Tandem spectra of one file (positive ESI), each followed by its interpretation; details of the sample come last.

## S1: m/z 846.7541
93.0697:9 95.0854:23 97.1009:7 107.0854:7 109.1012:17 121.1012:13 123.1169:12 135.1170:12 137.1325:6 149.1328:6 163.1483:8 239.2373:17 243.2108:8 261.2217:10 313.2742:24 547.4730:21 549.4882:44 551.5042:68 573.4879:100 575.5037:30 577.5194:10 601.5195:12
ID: Level 3: TG 50:3 | C53H96O6 | [M+NH4]+. Only the total of carbons and double bonds is known. Elutes at 27.2 min.
Peak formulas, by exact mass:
m/z 601.5195 C39H69O4+
m/z 577.5194 C37H69O4+
m/z 575.5037 C37H67O4+
m/z 573.4879 C37H65O4+
m/z 551.5042 C35H67O4+
m/z 549.4882 C35H65O4+
m/z 547.4730 C35H63O4+
m/z 313.2742 C19H37O3+
m/z 261.2217 C18H29O+
m/z 243.2108 C18H27+
m/z 239.2373 C16H31O+
m/z 163.1483 C12H19+
m/z 149.1328 C11H17+
m/z 137.1325 C10H17+
m/z 135.1170 C10H15+
m/z 123.1169 C9H15+
m/z 121.1012 C9H13+
m/z 109.1012 C8H13+
m/z 107.0854 C8H11+
m/z 97.1009 C7H13+
m/z 95.0854 C7H11+
m/z 93.0697 C7H9+

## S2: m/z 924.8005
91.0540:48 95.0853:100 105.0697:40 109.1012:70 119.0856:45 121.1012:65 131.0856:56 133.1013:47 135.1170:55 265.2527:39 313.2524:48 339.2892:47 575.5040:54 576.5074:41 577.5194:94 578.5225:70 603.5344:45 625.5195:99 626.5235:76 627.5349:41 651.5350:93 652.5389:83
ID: Level 3: TG 56:6 | C59H102O6 | [M+NH4]+. Elutes at 27.3 min.
Peak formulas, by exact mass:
m/z 651.5350 C43H71O4+
m/z 627.5349 C41H71O4+
m/z 625.5195 C41H69O4+
m/z 603.5344 C39H71O4+
m/z 577.5194 C37H69O4+
m/z 575.5040 C37H67O4+
m/z 339.2892 C21H39O3+
m/z 313.2524 C22H33O+
m/z 265.2527 C18H33O+
m/z 135.1170 C10H15+
m/z 133.1013 C10H13+
m/z 131.0856 C10H11+
m/z 121.1012 C9H13+
m/z 119.0856 C9H11+
m/z 109.1012 C8H13+
m/z 105.0697 C8H9+
m/z 95.0853 C7H11+
m/z 91.0540 C7H7+

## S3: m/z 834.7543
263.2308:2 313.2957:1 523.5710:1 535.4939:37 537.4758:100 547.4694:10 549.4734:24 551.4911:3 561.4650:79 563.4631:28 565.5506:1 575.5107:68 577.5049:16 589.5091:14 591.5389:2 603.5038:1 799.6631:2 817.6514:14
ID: Composition C52H100NO6+; not identified further. Elutes at 27.3 min.
Peak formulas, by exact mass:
m/z 589.5091 C37H67NO4+•
m/z 577.5049 C36H67NO4+•
m/z 549.4734 C34H63NO4+•

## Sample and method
Sample origin: Homo sapiens
Instrument: LTQ Velos ETD
Method: LC-MS/MS lipidomics, positive mode
Material: blood plasma
Clinical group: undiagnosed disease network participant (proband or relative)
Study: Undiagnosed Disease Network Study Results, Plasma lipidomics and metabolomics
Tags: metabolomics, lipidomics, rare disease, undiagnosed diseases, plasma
